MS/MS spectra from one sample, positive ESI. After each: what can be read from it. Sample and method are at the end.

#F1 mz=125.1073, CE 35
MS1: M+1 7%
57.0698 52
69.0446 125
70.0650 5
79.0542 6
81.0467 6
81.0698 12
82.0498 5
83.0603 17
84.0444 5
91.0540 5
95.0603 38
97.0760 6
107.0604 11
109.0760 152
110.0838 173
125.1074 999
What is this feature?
Main product ions: 109.0760 C6H9N2+, 69.0446 C3H5N2+, 57.0698 C4H9+. Composition C7H13N2+; not identified further. Confidence 1.00. Observed at 157 s.

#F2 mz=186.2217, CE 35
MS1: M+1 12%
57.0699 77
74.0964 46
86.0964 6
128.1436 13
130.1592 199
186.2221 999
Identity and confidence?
[M+H]+ of Tributylamine (C12H27N); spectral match. CCCCN(CCCC)CCCC. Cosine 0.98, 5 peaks. Observed at 158 s.

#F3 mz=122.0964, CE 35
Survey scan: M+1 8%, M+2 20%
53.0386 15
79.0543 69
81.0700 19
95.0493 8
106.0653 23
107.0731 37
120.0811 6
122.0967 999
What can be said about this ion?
Assigned ions: 106.0653 C7H8N+, 81.0700 C6H9+, 79.0543 C6H7+, 53.0386 C4H5+. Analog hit: 3,5-Dimethylpyridine | Cc1cncc(C)c1 | [M+H]+ | delta +14.0157 | +CH2. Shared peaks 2, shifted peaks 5. Likely C8H11N, observed as [M+H]+. Probably one more CH2 (methylated form or homolog); the site is not known. The scaffold is a hypothesis. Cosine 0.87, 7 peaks. Observed at 158 s.

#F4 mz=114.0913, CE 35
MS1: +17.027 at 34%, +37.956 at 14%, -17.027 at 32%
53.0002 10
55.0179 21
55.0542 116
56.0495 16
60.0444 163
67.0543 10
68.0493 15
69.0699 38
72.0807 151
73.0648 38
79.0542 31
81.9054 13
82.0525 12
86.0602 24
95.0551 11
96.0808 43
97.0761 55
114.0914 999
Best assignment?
Assigned ions: 72.0807 C4H10N+, 60.0444 C2H6NO+, 55.0542 C4H7+. Composition C6H12NO+; not identified further. Confidence 1.00. Observed at 158 s.

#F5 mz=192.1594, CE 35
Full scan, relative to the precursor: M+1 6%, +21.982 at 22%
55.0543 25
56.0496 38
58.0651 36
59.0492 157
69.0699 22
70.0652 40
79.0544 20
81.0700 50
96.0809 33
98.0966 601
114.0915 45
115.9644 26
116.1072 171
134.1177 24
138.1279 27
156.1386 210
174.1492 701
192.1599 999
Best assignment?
Fragment formulas: 174.1492 C9H20NO2+, 156.1386 C9H18NO+, 116.1072 C6H14NO+, 98.0966 C6H12N+, 81.0700 C6H9+, 59.0492 C3H7O+. [M+H]+ of Triisopropanolamine (C9H21NO3); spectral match. CC(O)CN(CC(C)O)CC(C)O. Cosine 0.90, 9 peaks. Observed at 158 s.

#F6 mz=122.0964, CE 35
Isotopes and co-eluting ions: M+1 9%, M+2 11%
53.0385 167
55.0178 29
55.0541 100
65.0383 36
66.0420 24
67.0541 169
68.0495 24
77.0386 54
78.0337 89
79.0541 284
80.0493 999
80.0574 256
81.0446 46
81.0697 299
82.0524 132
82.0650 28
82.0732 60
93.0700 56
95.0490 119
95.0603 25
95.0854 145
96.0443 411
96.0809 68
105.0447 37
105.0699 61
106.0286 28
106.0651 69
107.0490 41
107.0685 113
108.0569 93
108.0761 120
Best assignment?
Main product ions: 81.0697 C6H9+, 80.0493 C5H6N+, 79.0541 C6H7+, 67.0541 C5H7+. Composition C8H12N+; not identified further. Confidence 0.97. Observed at 159 s.

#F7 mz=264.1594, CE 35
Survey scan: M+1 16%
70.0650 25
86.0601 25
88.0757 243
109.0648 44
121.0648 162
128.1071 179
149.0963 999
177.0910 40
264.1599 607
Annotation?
Main product ions: 149.0963 C10H13O+, 128.1071 C7H14NO+, 88.0757 C4H10NO+. Composition C15H22NO3+; not identified further. Class: Organooxygen compounds. Confidence 1.00. Observed at 160 s.

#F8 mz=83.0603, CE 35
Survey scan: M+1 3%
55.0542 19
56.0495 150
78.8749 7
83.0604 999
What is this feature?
Composition C4H7N2+; not identified further. May be an in-source fragment. Confidence 1.00. Observed at 160 s.

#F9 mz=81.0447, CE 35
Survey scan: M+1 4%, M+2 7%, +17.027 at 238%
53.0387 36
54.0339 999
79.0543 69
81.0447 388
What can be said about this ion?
Composition C4H5N2+; not identified further. Confidence 1.00. Observed at 160 s.

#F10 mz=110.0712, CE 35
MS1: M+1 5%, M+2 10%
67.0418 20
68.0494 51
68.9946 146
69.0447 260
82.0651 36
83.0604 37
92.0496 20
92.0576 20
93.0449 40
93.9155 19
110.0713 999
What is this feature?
Assigned ions: 93.0449 C5H5N2+, 69.0447 C3H5N2+, 68.0494 C4H6N+. Composition C5H8N3+; not identified further. Confidence 1.00. Observed at 161 s.

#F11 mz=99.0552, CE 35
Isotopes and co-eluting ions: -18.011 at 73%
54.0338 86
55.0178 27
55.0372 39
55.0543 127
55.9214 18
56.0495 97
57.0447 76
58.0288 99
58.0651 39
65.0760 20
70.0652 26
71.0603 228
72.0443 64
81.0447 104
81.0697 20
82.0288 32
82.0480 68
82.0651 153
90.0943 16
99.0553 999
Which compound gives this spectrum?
Main product ions: 81.0447 C4H5N2+, 71.0603 C3H7N2+, 58.0288 C2H4NO+, 57.0447 C2H5N2+, 56.0495 C3H6N+, 54.0338 C3H4N+. Composition C4H7N2O+; not identified further. Confidence 1.00. Observed at 161 s.

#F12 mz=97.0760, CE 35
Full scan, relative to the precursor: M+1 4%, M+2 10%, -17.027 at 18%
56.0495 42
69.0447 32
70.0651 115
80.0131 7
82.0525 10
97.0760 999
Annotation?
Fragments: 70.0651 C4H8N+, 56.0495 C3H6N+. Composition C5H9N2+; not identified further. Confidence 1.00. Observed at 161 s.

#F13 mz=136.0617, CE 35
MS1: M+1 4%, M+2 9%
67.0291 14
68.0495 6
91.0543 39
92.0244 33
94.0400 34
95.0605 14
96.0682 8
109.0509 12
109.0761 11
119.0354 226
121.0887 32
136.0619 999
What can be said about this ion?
Fragment formulas: 119.0354 C5H3N4+, 94.0400 C4H4N3+. [M+H]+, C5H5N5, Nc1ncnc2[nH]cnc12, Adenine [level 2]. Belongs to Organoheterocyclic compounds > Imidazopyrimidines. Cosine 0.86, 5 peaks. Observed at 161 s.

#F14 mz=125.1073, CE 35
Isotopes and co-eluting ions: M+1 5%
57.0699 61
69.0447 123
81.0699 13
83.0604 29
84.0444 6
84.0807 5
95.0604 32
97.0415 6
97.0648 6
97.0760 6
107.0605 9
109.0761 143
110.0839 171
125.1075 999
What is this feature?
Fragment formulas: 109.0761 C6H9N2+, 95.0604 C5H7N2+, 83.0604 C4H7N2+, 81.0699 C6H9+, 69.0447 C3H5N2+, 57.0699 C4H9+. Composition C7H13N2+; not identified further. Confidence 1.00. Observed at 162 s.

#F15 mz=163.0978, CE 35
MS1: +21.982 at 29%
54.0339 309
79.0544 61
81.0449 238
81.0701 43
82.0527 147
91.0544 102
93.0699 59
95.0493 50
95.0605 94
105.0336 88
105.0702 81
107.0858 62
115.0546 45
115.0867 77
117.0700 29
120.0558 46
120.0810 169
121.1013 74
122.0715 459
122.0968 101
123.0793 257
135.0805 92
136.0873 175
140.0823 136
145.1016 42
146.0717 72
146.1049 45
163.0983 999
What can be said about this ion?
Fragment formulas: 122.0715 C6H8N3+, 81.0449 C4H5N2+, 54.0339 C3H4N+. Composition C8H11N4+; not identified further. Confidence 1.00. Observed at 162 s.

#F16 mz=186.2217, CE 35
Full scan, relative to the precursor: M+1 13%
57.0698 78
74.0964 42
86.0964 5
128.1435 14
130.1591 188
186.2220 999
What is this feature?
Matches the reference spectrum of Tributylamine. Formula C12H27N, ion [M+H]+, structure CCCCN(CCCC)CCCC. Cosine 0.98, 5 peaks. Observed at 163 s.

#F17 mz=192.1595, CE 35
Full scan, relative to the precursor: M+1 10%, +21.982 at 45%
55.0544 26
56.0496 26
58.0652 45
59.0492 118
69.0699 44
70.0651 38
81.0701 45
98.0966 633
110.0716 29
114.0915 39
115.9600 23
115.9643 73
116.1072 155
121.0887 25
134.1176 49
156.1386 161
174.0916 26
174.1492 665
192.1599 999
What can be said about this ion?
The precursor loses H2O (water) to 174.1492. Neutral formula C9H21NO3 ([M+H]+); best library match Triisopropanolamine, SMILES CC(O)CN(CC(C)O)CC(C)O. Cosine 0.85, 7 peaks. Observed at 163 s.

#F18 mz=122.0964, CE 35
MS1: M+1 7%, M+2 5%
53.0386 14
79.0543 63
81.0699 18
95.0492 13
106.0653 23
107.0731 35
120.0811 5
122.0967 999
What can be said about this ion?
Level 3: related to the [M+H]+ ion of 3,5-Dimethylpyridine, Cc1cncc(C)c1, with +CH2 (+14.0157 Da). 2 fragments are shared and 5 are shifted. That gives C8H11N ([M+H]+). Reads as one more CH2 (methylated form or homolog). The scaffold is a hypothesis. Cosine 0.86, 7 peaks. Observed at 164 s.

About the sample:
Organism: Homo sapiens
Acquired on: Thermo Orbitrap Fusion Lumos Tribrid
Clinical group: leukemia
Material: pre-infusion CD19 CAR-T cells
Method: HILIC positive mode
Sample: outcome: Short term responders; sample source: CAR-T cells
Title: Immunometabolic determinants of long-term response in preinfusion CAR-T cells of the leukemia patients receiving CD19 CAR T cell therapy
